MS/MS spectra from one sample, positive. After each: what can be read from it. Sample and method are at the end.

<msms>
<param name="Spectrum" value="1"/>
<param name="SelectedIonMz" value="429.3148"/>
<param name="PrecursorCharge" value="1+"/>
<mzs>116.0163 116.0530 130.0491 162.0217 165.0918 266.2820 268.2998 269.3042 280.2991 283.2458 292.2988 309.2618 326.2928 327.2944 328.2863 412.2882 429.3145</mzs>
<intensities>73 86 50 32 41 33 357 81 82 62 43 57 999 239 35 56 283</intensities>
<assignment>"C4H6NOS+" "C5H10NS+" "C5H8NO3+" "" "C10H13O2+" "" "C18H38N+" "" "C19H38N+" "C18H35S+" "C20H38N+" "C20H37S+" "" "" "" "C23H42NO3S+" "precursor"</assignment>
</msms>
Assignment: C23H45N2O3S+; most likely C23H44N2O3S as [M+H]+. No structure assigned. Likely class: Carboxylic acids and derivatives. tR 9.1 min.
Ranked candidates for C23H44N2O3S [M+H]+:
  CCCCCCCCCCCCCCCCCC1NC(C(=O)NCC(=O)O)CS1 (in silico): 0.10
  CCCCCCCCC=CCCCCCCCCNC(CS)C(=O)NCC(=O)O (in silico): 0.07
  none of these: 0.83

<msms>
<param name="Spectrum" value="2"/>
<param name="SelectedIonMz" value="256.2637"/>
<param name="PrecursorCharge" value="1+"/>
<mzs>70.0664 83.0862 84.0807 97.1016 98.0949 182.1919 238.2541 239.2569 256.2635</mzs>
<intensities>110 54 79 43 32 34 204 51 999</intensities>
<assignment>"" "C6H11+" "C5H10N+" "C7H13+" "" "" "C16H32N+" "" "precursor"</assignment>
</msms>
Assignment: C16H34NO+; most likely C16H33NO as [M+H]+. No structure assigned. tR 9.2 min.

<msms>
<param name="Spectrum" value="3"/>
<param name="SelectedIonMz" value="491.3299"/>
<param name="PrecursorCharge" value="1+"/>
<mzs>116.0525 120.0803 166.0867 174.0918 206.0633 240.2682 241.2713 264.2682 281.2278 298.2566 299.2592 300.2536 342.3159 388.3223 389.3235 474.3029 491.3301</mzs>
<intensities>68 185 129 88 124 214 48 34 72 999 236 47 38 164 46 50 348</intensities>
<assignment>"C5H10NS+" "C8H10N+" "C9H12NO2+" "C11H12NO+" "C11H12NOS+" "C16H34N+" "" "" "C21H29+" "C18H36NS+" "" "C17H34NO3+" "" "" "" "C28H44NO3S+" "precursor"</assignment>
</msms>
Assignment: C28H47N2O3S+; most likely C28H46N2O3S as [M+H]+. No structure assigned. Likely class: Carboxylic acids and derivatives. tR 9.4 min.
Ranked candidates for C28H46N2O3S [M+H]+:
  CCCCCCCCCCCCCCCC1NC(C(=O)NC(Cc2ccccc2)C(=O)O)CS1 (in silico): 0.19
  none of these: 0.81

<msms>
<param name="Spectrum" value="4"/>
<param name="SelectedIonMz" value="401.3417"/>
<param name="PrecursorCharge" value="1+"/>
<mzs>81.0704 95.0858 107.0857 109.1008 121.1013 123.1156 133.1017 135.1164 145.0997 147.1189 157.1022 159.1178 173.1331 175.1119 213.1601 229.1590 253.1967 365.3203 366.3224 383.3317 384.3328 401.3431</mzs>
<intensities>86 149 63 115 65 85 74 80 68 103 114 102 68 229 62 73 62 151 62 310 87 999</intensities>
<assignment>"C6H9+" "C7H11+" "C8H11+" "C8H13+" "C9H13+" "" "C10H13+" "C10H15+" "" "" "C12H13+" "" "C13H17+" "C12H15O+" "" "C16H21O+" "" "C27H41+" "" "C27H43O+" "" "precursor"</assignment>
</msms>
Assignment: The ion is C27H45O2+. Likely class: Steroids and steroid derivatives. tR 9.5 min.

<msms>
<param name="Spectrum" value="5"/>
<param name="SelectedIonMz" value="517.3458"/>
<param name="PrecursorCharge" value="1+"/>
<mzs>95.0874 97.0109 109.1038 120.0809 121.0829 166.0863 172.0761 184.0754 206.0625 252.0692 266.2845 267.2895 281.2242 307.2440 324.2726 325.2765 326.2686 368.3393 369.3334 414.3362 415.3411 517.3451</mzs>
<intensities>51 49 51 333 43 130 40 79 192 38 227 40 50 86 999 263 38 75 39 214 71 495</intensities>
<assignment>"" "C5H5S+" "" "C8H10N+" "" "C9H12NO2+" "C11H10NO+" "C12H10NO+" "C11H12NOS+" "" "C18H36N+" "" "" "C20H35S+" "C20H38NS+" "" "" "" "" "C27H44NO2+" "" "precursor"</assignment>
</msms>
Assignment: C30H49N2O3S+; most likely C30H48N2O3S as [M+H]+. No structure assigned. Likely class: Carboxylic acids and derivatives. tR 9.5 min.
Ranked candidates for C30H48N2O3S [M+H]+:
  CCCCCC=CCC=CCCCCCCCCNC(CS)C(=O)NC(Cc1ccccc1)C(=O)O (in silico): 0.16
  O=C(O)C(Cc1ccccc1)NC(=O)C1CSC2(CCCCCCCCCCCCCCCCC2)N1 (in silico): 0.05
  none of these: 0.79

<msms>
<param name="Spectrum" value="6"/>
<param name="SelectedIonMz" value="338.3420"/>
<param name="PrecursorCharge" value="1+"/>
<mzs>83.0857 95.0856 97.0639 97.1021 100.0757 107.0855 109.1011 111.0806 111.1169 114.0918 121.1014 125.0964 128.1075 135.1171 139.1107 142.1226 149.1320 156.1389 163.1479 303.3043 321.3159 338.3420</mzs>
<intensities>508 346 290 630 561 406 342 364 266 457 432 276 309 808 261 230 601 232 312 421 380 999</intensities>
<assignment>"C6H11+" "C7H11+" "C6H9O+" "C7H13+" "C5H10NO+" "C8H11+" "C8H13+" "C7H11O+" "C8H15+" "C6H12NO+" "C9H13+" "C8H13O+" "C7H14NO+" "C10H15+" "C9H15O+" "C8H16NO+" "C11H17+" "C9H18NO+" "C12H19+" "C22H39+" "C22H41O+" "precursor"</assignment>
</msms>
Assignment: C22H43NO, seen as [M+H]+: FA 22:1 amide. Belongs to fatty acid amide. tR 9.7 min.

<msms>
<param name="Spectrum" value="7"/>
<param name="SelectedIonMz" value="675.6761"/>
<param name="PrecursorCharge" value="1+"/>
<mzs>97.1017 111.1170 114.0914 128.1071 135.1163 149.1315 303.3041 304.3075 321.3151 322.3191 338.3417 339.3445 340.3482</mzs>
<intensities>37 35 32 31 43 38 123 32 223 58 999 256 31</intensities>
<assignment>"" "" "" "" "C10H15+" "" "C22H39+" "" "C22H41O+" "" "C22H44NO+" "" ""</assignment>
</msms>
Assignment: The ion is C44H87N2O2+. Likely class: Fatty Acyls. tR 9.7 min.

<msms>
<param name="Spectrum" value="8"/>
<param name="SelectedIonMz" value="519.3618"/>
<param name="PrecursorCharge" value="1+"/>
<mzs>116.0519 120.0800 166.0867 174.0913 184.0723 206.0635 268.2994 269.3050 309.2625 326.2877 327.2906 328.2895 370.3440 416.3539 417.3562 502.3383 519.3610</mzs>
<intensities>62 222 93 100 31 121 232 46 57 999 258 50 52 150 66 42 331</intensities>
<assignment>"C5H10NS+" "C8H10N+" "C9H12NO2+" "C11H12NO+" "" "C11H12NOS+" "C18H38N+" "" "C20H37S+" "C20H40NS+" "" "" "" "" "" "" "precursor"</assignment>
</msms>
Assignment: C30H51N2O3S+; most likely C30H50N2O3S as [M+H]+. No structure assigned. Likely class: Carboxylic acids and derivatives. tR 9.9 min.
Ranked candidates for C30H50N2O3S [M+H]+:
  CCCCCCCCC=CCCCCCCCCNC(CS)C(=O)NC(Cc1ccccc1)C(=O)O (in silico): 0.13
  CCCCCCCCCCCCCCCCCC1NC(C(=O)NC(Cc2ccccc2)C(=O)O)CS1 (in silico): 0.07
  none of these: 0.80

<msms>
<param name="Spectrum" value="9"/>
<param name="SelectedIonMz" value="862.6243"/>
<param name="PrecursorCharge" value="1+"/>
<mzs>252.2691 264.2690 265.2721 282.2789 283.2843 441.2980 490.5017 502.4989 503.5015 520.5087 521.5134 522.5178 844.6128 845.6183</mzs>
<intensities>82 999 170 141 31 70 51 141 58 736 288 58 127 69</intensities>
<assignment>"C17H34N+" "C18H34N+" "" "C18H36NO+" "" "" "" "C34H64NO+" "" "C34H66NO2+" "" "" "C46H86NO12+" ""</assignment>
</msms>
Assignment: [M+H]+ of Hex2Cer 18:1;O2/16:0, C46H87NO13; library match, given at the level the spectrum supports. Belongs to dihexosylceramide. tR 10.1 min.

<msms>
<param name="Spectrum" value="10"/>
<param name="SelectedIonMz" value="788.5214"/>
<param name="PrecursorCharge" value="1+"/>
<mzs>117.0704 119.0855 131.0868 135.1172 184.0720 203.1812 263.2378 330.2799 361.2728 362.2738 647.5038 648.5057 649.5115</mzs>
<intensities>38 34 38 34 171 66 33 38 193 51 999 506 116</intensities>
<assignment>"" "" "" "" "C9H12O4+•" "" "" "" "C23H37O3+" "" "C43H67O4+" "" ""</assignment>
</msms>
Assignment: The ion is C45H75NO8P+. Likely class: Glycerophospholipids. tR 10.3 min.

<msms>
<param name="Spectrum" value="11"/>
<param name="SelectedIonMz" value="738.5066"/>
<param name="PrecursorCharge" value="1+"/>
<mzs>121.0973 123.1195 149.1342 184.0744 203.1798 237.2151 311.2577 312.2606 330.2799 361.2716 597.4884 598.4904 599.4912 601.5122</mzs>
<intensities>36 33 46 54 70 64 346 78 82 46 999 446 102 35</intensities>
<assignment>"" "" "" "" "C15H23+" "" "C19H35O3+" "" "C22H36NO+" "C23H37O3+" "C39H65O4+" "" "" ""</assignment>
</msms>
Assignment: The ion is C41H73NO8P+. Likely class: Glycerophospholipids. tR 10.4 min.

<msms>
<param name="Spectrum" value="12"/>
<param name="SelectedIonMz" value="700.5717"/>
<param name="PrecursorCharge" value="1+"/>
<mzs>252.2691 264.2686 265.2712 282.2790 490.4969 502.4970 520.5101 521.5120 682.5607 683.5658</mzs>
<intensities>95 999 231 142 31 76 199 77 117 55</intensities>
<assignment>"C17H34N+" "C18H34N+" "" "C18H36NO+" "" "C34H64NO+" "C34H66NO2+" "" "C40H76NO7+" ""</assignment>
</msms>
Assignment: hexosylceramide; HexCer 18:1;O2/16:0; C40H77NO8; [M+H]+. tR 10.4 min.

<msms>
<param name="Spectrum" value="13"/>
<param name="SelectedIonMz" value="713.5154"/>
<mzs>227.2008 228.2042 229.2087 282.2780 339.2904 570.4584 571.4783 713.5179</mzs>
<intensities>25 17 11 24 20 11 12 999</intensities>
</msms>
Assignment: Unknown. tR 10.5 min.

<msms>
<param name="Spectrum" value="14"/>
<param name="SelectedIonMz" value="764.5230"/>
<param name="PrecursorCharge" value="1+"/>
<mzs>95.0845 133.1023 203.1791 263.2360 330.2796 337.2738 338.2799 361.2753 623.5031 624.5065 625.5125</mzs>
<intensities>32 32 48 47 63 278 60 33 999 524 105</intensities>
<assignment>"" "" "C15H23+" "C18H31O+" "C22H36NO+" "C21H37O3+" "" "" "C41H67O4+" "" ""</assignment>
</msms>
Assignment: Fragments are those of a phosphatidylethanolamine. Mass fits PE 38:6, C43H74NO8P, as [M+H]+. tR 10.5 min.

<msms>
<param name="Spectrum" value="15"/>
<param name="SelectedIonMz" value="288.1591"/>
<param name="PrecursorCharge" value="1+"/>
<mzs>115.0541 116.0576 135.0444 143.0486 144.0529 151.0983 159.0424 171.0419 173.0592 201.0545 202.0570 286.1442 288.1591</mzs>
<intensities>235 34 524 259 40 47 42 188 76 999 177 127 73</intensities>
<assignment>"C9H7+" "" "C8H7O2+" "C10H7O+" "" "" "" "" "C11H9O2+" "C12H9O3+" "" "" "precursor"</assignment>
</msms>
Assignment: The ion is C17H22NO3+. Likely class: Benzodioxoles. tR 10.6 min.

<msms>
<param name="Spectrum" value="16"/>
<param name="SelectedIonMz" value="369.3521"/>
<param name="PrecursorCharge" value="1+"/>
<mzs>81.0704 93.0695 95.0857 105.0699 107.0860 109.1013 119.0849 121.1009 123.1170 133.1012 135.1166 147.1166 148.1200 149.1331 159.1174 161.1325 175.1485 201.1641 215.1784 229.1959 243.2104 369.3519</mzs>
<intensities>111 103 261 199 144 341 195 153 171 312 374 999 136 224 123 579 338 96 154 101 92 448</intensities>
<assignment>"C6H9+" "C7H9+" "C7H11+" "C8H9+" "C8H11+" "C8H13+" "C9H11+" "C9H13+" "C9H15+" "C10H13+" "C10H15+" "C11H15+" "" "C11H17+" "C12H15+" "C12H17+" "C13H19+" "C15H21+" "C16H23+" "C17H25+" "C18H27+" "precursor"</assignment>
</msms>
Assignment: The ion is C27H45+. Likely class: Steroids and steroid derivatives. tR 11.0 min.

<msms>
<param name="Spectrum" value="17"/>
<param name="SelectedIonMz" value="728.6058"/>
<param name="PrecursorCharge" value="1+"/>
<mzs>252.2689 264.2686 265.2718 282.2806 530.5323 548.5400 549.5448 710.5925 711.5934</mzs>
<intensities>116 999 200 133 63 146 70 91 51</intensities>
<assignment>"C17H34N+" "C18H34N+" "" "C18H36NO+" "C36H68NO+" "C36H70NO2+" "" "C42H80NO7+" ""</assignment>
</msms>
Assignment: Head-group and chain ions give hexosylceramide: HexCer 18:1;O2/18:0, C42H81NO8, [M+H]+. tR 11.0 min.

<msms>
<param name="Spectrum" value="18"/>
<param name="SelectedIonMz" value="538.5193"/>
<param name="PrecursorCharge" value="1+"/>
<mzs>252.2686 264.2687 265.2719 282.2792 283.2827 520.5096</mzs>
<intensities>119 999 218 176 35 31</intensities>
<assignment>"C17H34N+" "C18H34N+" "" "C18H36NO+" "" ""</assignment>
</msms>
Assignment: Lipid: Cer 18:1;O2/16:0 (C34H67NO3, [M+H]+). tR 11.4 min.

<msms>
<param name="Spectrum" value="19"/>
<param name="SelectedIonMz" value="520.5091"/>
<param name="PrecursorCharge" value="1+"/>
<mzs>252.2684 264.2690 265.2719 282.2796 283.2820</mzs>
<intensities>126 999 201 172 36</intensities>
<assignment>"C17H34N+" "C18H34N+" "" "C18H36NO+" ""</assignment>
</msms>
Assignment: Cer 18:1;O2/16:0, C34H67NO3, [M+H-H2O]+; ceramide by its class-specific fragments. tR 11.4 min.

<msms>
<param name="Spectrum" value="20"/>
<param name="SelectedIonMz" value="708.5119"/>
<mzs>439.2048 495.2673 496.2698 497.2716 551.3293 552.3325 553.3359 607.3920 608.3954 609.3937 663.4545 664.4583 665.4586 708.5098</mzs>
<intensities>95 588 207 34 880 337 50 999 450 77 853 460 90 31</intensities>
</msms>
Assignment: Not annotated. tR 11.8 min.

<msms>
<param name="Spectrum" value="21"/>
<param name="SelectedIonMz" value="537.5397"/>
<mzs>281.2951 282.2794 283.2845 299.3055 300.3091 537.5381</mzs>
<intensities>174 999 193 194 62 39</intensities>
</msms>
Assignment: Unassigned. tR 11.9 min.

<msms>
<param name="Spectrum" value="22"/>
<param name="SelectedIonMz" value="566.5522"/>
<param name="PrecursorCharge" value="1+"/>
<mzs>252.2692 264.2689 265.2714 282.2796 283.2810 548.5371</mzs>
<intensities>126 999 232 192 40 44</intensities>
<assignment>"C17H34N+" "C18H34N+" "" "C18H36NO+" "" "C36H70NO2+"</assignment>
</msms>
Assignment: Cer 18:1;O2/18:0, C36H71NO3, [M+H]+; ceramide by its class-specific fragments. tR 12.1 min.

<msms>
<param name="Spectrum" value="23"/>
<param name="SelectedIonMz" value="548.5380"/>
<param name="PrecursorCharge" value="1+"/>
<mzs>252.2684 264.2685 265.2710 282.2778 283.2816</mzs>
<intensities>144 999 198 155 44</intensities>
<assignment>"C17H34N+" "C18H34N+" "" "C18H36NO+" ""</assignment>
</msms>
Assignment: Lipid: Cer 18:1;O2/18:0 (C36H71NO3, [M+H-H2O]+). tR 12.1 min.

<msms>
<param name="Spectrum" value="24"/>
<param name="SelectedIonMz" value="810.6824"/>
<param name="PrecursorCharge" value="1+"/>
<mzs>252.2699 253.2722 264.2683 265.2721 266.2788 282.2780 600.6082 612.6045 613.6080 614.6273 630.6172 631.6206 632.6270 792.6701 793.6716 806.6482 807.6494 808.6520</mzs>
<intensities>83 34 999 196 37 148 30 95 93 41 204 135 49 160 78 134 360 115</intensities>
<assignment>"C17H34N+" "" "C18H34N+" "" "" "C18H36NO+" "" "" "" "" "C42H80NO2+" "C46H79+" "" "C48H90NO7+" "" "" "" ""</assignment>
</msms>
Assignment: Lipid: HexCer 18:1;O2/24:1 (C48H91NO8, [M+H]+). tR 12.4 min.

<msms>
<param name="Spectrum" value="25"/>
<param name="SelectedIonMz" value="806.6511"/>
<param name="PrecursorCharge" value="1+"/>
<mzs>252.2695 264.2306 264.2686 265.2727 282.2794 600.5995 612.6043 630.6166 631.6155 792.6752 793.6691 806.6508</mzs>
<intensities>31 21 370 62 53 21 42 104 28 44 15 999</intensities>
<assignment>"C17H34N+" "" "C18H34N+" "" "C18H36NO+" "" "" "C42H80NO2+" "C46H79+" "" "" "precursor"</assignment>
</msms>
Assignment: The ion is C48H88NO8+. Likely class: Sphingolipids. tR 12.5 min.
Ranked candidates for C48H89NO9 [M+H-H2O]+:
  CCCCCCCCC=CCCCCCCCCCCCCCC(=O)NC(COC1OC(C(=O)O)C(O)C(O)C1O)C(O)C=CCCCCCCCCCCCCC (in silico): 0.10
  none of these: 0.90

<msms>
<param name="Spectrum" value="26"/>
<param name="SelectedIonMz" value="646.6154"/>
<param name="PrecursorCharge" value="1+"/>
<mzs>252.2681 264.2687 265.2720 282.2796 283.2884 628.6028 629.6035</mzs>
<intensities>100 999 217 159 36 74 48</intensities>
<assignment>"C17H34N+" "C18H34N+" "" "C18H36NO+" "" "C42H78NO2+" ""</assignment>
</msms>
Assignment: Cer 18:1;O2/24:2, C42H79NO3, [M+H]+; ceramide by its class-specific fragments. tR 13.1 min.

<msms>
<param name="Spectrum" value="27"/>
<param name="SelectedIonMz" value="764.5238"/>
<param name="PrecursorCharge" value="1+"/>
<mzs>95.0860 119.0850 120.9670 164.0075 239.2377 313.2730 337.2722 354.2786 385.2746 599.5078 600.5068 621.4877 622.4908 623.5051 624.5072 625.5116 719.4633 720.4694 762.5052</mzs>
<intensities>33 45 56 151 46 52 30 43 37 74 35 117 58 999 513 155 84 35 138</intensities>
<assignment>"" "C9H11+" "" "" "C16H31O+" "C19H37O3+" "" "" "" "" "" "" "" "C41H67O4+" "" "" "C41H68O8P+" "" ""</assignment>
</msms>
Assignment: PE 38:6, C43H74NO8P, [M+H]+; phosphatidylethanolamine by its class-specific fragments. Sum composition; the individual chains are not resolved. tR 13.1 min.

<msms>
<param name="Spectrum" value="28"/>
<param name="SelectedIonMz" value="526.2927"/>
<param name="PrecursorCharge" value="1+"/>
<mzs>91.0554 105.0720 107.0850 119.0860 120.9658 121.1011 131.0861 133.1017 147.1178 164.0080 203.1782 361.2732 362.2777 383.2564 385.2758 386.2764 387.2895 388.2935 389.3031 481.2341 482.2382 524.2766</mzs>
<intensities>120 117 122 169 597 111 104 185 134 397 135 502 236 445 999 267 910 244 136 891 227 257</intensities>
<assignment>"" "" "C8H11+" "C9H11+" "" "C9H13+" "C10H11+" "C10H13+" "C11H15+" "" "C15H23+" "C23H37O3+" "" "" "C25H37O3+" "" "C25H39O3+" "" "C25H41O3+" "C25H38O7P+" "" ""</assignment>
</msms>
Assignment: The ion is C27H45NO7P+. Likely class: Glycerophospholipids. tR 13.1 min.

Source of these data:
Source given for the study: food metagenome
Mass spectrometer: maXis
Preparation in this study: Standard ethanol extraction; C18 reversed-phase UHPLC on a Bruker maXis Impact, positive-mode LC-MS/MS.
Study design: Untargeted metabolomics of diverse complex food samples, including condiments, sauces, spices and sweeteners, extracted with ethanol. The study is a survey of food chemistry with no designed group comparison.
Extract: ethanol
Method: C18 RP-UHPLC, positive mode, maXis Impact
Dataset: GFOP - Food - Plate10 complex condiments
Tags: Global FoodOmics, GFOP, food, complex, condiment, metabolome
MassIVE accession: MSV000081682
